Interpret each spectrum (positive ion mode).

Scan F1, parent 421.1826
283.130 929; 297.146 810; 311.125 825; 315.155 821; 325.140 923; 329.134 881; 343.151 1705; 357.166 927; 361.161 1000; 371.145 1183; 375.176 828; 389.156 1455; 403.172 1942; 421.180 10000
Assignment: Composition C22H29O8+; not identified further. (p = 0.97). Retention 6.3 min.
Assigned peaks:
421.180 = C22H29O8+ precursor
403.172 = C22H27O7+
389.156 = C21H25O7+
375.176 = C21H27O6+
371.145 = C21H23O6+
361.161 = C20H25O6+
357.166 = C21H25O5+
343.151 = C20H23O5+
329.134 = C19H21O5+
325.140 = C20H21O4+
315.155 = C19H23O4+
311.125 = C19H19O4+
297.146 = C19H21O3+
283.130 = C18H19O3+

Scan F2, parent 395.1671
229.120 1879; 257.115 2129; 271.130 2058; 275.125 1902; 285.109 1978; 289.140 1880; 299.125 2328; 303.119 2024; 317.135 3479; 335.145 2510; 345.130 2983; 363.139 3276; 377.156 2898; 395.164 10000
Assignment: Likely formula C20H26O8 ([M+H]+, ion C20H27O8+). (p = 0.96). Retention 6.3 min.
Assigned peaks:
395.164 = C20H27O8+ precursor
377.156 = C20H25O7+
363.139 = C19H23O7+
345.130 = C19H21O6+
335.145 = C18H23O6+
317.135 = C18H21O5+
303.119 = C17H19O5+
299.125 = C18H19O4+
289.140 = C17H21O4+
285.109 = C17H17O4+
275.125 = C16H19O4+
271.130 = C17H19O3+
257.115 = C16H17O3+
229.120 = C15H17O2+

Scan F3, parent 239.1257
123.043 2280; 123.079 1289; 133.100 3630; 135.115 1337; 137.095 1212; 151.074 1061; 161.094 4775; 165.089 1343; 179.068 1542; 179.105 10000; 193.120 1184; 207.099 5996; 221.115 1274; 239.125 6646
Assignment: Likely formula C13H18O4 ([M+H]+, ion C13H19O4+). (p = 0.85). Retention 6.3 min.
Assigned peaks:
239.125 = C13H19O4+ precursor
221.115 = C13H17O3+
207.099 = C12H15O3+
193.120 = C12H17O2+
179.105 = C11H15O2+
179.068 = C10H11O3+
165.089 = C10H13O2+
161.094 = C11H13O+
151.074 = C9H11O2+
137.095 = C9H13O+
135.115 = C10H15+
133.100 = C10H13+
123.079 = C8H11O+
123.043 = C7H7O2+

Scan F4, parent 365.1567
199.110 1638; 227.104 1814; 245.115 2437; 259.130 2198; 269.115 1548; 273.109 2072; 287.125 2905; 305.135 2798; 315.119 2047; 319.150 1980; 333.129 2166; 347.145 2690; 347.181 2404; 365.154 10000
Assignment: Likely formula C19H24O7 ([M+H]+, ion C19H25O7+). (p = 0.88). Retention 6.3 min.
Assigned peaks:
365.154 = C19H25O7+ precursor
347.145 = C19H23O6+
333.129 = C18H21O6+
319.150 = C18H23O5+
315.119 = C18H19O5+
305.135 = C17H21O5+
287.125 = C17H19O4+
273.109 = C16H17O4+
269.115 = C17H17O3+
259.130 = C16H19O3+
245.115 = C15H17O3+
227.104 = C15H15O2+
199.110 = C14H15O+

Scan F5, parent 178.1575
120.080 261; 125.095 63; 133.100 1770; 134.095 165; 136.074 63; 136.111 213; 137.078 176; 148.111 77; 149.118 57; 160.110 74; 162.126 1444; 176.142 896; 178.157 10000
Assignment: Likely formula C12H19N ([M+H]+, ion C12H20N+). Class: Benzene and substituted derivatives. (p = 0.98). Retention 6.3 min.
Assigned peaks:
178.157 = C12H20N+ precursor
162.126 = C11H16N+
148.111 = C10H14N+
136.111 = C9H14N+
134.095 = C9H12N+
133.100 = C10H13+
120.080 = C8H10N+
Possible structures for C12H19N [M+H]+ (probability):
2,6-Diisopropylaniline, CC(C)c1cccc(C(C)C)c1N (0.31)
not listed (0.69)

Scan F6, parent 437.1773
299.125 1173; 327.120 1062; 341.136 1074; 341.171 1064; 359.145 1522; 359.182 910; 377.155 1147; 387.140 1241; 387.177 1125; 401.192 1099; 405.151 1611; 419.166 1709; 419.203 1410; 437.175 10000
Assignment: Likely formula C22H28O9 ([M+H]+, ion C22H29O9+). (p = 0.90). Retention 6.4 min.
Assigned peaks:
437.175 = C22H29O9+ precursor
419.166 = C22H27O8+
405.151 = C21H25O8+
387.140 = C21H23O7+
377.155 = C20H25O7+
359.182 = C21H27O5+
359.145 = C20H23O6+
341.171 = C21H25O4+
341.136 = C20H21O5+
327.120 = C19H19O5+
299.125 = C18H19O4+

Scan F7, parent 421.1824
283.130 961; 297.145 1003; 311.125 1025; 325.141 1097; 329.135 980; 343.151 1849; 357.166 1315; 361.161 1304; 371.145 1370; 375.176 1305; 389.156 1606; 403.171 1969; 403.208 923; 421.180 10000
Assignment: Composition C22H29O8+; not identified further. (p = 1.00). Retention 6.4 min.
Assigned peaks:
421.180 = C22H29O8+ precursor
403.171 = C22H27O7+
389.156 = C21H25O7+
375.176 = C21H27O6+
371.145 = C21H23O6+
361.161 = C20H25O6+
357.166 = C21H25O5+
343.151 = C20H23O5+
329.135 = C19H21O5+
325.141 = C20H21O4+
311.125 = C19H19O4+
297.145 = C19H21O3+
283.130 = C18H19O3+

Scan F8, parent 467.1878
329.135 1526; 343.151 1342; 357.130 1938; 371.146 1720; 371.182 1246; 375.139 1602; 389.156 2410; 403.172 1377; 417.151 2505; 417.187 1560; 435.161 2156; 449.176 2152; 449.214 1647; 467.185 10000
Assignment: Likely formula C23H30O10 ([M+H]+, ion C23H31O10+). (p = 0.86). Retention 6.3 min.
Assigned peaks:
467.185 = C23H31O10+ precursor
449.176 = C23H29O9+
435.161 = C22H27O9+
417.151 = C22H25O8+
403.172 = C22H27O7+
389.156 = C21H25O7+
375.139 = C20H23O7+
371.182 = C22H27O5+
371.146 = C21H23O6+
357.130 = C20H21O6+
343.151 = C20H23O5+
329.135 = C19H21O5+

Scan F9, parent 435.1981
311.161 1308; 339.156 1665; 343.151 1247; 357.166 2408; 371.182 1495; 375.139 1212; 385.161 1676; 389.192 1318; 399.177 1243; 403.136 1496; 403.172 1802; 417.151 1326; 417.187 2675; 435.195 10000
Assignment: Likely formula C23H30O8 ([M+H]+, ion C23H31O8+). (p = 0.89). Retention 6.4 min.
Assigned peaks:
435.195 = C23H31O8+ precursor
417.187 = C23H29O7+
403.172 = C22H27O7+
399.177 = C23H27O6+
389.192 = C22H29O6+
385.161 = C22H25O6+
375.139 = C20H23O7+
371.182 = C22H27O5+
357.166 = C21H25O5+
343.151 = C20H23O5+
339.156 = C21H23O4+
311.161 = C20H23O3+

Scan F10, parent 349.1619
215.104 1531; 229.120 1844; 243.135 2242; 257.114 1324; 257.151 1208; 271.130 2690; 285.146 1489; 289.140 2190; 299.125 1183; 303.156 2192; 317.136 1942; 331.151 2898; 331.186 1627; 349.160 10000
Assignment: Composition C19H25O6+; not identified further. (p = 1.00). Retention 6.4 min.
Assigned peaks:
349.160 = C19H25O6+ precursor
331.151 = C19H23O5+
317.136 = C18H21O5+
303.156 = C18H23O4+
299.125 = C18H19O4+
289.140 = C17H21O4+
285.146 = C18H21O3+
271.130 = C17H19O3+
257.151 = C17H21O2+
257.114 = C16H17O3+
243.135 = C16H19O2+
229.120 = C15H17O2+
215.104 = C14H15O2+

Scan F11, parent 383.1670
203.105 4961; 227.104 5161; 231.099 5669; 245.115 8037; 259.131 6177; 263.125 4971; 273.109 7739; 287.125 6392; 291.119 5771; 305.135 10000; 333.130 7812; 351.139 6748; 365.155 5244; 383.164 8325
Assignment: Unassigned. Retention 6.3 min.

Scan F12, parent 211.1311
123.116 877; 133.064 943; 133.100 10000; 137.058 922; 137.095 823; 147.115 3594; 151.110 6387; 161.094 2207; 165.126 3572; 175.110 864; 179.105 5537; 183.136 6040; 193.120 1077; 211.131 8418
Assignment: Composition C12H19O3+; not identified further. (p = 1.00). Retention 6.4 min.
Assigned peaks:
211.131 = C12H19O3+ precursor
193.120 = C12H17O2+
183.136 = C11H19O2+
179.105 = C11H15O2+
175.110 = C12H15O+
165.126 = C11H17O+
161.094 = C11H13O+
151.110 = C10H15O+
147.115 = C11H15+
137.095 = C9H13O+
137.058 = C8H9O2+
133.100 = C10H13+
133.064 = C9H9O+
123.116 = C9H15+

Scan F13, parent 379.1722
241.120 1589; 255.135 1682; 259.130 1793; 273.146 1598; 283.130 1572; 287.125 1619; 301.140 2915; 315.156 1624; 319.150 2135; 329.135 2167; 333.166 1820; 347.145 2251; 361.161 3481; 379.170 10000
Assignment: Composition C20H27O7+; not identified further. (p = 1.00). Retention 6.3 min.
Assigned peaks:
379.170 = C20H27O7+ precursor
361.161 = C20H25O6+
347.145 = C19H23O6+
333.166 = C19H25O5+
329.135 = C19H21O5+
319.150 = C18H23O5+
315.156 = C19H23O4+
301.140 = C18H21O4+
287.125 = C17H19O4+
283.130 = C18H19O3+
273.146 = C17H21O3+
259.130 = C16H19O3+
255.135 = C17H19O2+
241.120 = C16H17O2+

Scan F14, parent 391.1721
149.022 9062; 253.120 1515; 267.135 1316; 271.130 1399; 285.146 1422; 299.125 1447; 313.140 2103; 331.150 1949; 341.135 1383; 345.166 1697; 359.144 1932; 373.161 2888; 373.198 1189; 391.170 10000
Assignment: Composition C21H27O7+; not identified further. (p = 1.00). Retention 6.3 min.
Assigned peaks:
391.170 = C21H27O7+ precursor
373.161 = C21H25O6+
359.144 = C20H23O6+
345.166 = C20H25O5+
341.135 = C20H21O5+
331.150 = C19H23O5+
313.140 = C19H21O4+
299.125 = C18H19O4+
285.146 = C18H21O3+
271.130 = C17H19O3+
267.135 = C18H19O2+
253.120 = C17H17O2+
149.022 = C8H5O3+

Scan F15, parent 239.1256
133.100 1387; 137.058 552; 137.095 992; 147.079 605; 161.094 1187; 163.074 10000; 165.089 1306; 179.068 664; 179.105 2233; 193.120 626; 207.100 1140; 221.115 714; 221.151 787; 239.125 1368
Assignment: Likely formula C13H18O4 ([M+H]+, ion C13H19O4+). (p = 0.83). Retention 6.4 min.
Assigned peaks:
239.125 = C13H19O4+ precursor
221.115 = C13H17O3+
207.100 = C12H15O3+
193.120 = C12H17O2+
179.105 = C11H15O2+
179.068 = C10H11O3+
165.089 = C10H13O2+
163.074 = C10H11O2+
161.094 = C11H13O+
147.079 = C10H11O+
137.095 = C9H13O+
137.058 = C8H9O2+
133.100 = C10H13+

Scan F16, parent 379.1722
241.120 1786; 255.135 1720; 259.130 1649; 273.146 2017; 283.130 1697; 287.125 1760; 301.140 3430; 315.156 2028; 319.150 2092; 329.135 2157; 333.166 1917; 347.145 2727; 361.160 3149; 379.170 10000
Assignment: Composition C20H27O7+; not identified further. (p = 0.99). Retention 6.4 min.
Assigned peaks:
379.170 = C20H27O7+ precursor
347.145 = C19H23O6+
333.166 = C19H25O5+
329.135 = C19H21O5+
319.150 = C18H23O5+
315.156 = C19H23O4+
301.140 = C18H21O4+
287.125 = C17H19O4+
283.130 = C18H19O3+
273.146 = C17H21O3+
259.130 = C16H19O3+
255.135 = C17H19O2+
241.120 = C16H17O2+

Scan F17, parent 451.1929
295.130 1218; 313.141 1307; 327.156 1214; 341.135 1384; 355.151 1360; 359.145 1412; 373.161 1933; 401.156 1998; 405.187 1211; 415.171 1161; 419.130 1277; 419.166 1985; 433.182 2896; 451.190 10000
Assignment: Likely formula C23H30O9 ([M+H]+, ion C23H31O9+). (p = 0.87). Retention 6.3 min.
Assigned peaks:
451.190 = C23H31O9+ precursor
433.182 = C23H29O8+
419.166 = C22H27O8+
415.171 = C23H27O7+
405.187 = C22H29O7+
401.156 = C22H25O7+
373.161 = C21H25O6+
359.145 = C20H23O6+
355.151 = C21H23O5+
341.135 = C20H21O5+
327.156 = C20H23O4+
313.141 = C19H21O4+

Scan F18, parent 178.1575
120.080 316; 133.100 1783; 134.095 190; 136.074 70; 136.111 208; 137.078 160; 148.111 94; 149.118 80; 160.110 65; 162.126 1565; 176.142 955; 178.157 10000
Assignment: Likely formula C12H19N ([M+H]+, ion C12H20N+). Class: Benzene and substituted derivatives. (p = 0.98). Retention 6.4 min.
Assigned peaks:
178.157 = C12H20N+ precursor
162.126 = C11H16N+
148.111 = C10H14N+
136.111 = C9H14N+
134.095 = C9H12N+
133.100 = C10H13+
120.080 = C8H10N+
Possible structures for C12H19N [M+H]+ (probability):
2,6-Diisopropylaniline, CC(C)c1cccc(C(C)C)c1N (0.31)
not listed (0.69)

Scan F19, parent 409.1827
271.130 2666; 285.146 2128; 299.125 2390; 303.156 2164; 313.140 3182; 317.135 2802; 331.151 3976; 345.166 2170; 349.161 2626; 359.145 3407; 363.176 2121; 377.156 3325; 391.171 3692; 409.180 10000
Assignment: Likely formula C21H28O8 ([M+H]+, ion C21H29O8+). (p = 0.97). Retention 6.4 min.
Assigned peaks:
409.180 = C21H29O8+ precursor
391.171 = C21H27O7+
377.156 = C20H25O7+
363.176 = C20H27O6+
359.145 = C20H23O6+
349.161 = C19H25O6+
345.166 = C20H25O5+
331.151 = C19H23O5+
317.135 = C18H21O5+
313.140 = C19H21O4+
303.156 = C18H23O4+
299.125 = C18H19O4+
285.146 = C18H21O3+
271.130 = C17H19O3+

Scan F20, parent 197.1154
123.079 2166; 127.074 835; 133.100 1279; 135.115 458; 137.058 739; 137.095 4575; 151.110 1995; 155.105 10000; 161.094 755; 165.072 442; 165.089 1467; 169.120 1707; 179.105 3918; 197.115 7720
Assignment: Composition C11H17O3+; not identified further. (p = 0.99). Retention 6.3 min.
Assigned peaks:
197.115 = C11H17O3+ precursor
179.105 = C11H15O2+
169.120 = C10H17O2+
165.089 = C10H13O2+
161.094 = C11H13O+
155.105 = C9H15O2+
151.110 = C10H15O+
137.095 = C9H13O+
137.058 = C8H9O2+
135.115 = C10H15+
133.100 = C10H13+
127.074 = C7H11O2+
123.079 = C8H11O+

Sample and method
Listed for the study as a whole: Synechococcus, environmental samples
MS platform: Orbitrap Fusion
Preparation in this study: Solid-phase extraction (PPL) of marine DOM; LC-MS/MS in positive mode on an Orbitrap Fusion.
Method: positive mode MS2, Orbitrap Fusion
Material: algal extract diluted in marine DOM
Data set: DOM Interlab-LCMS 2021 - lab20
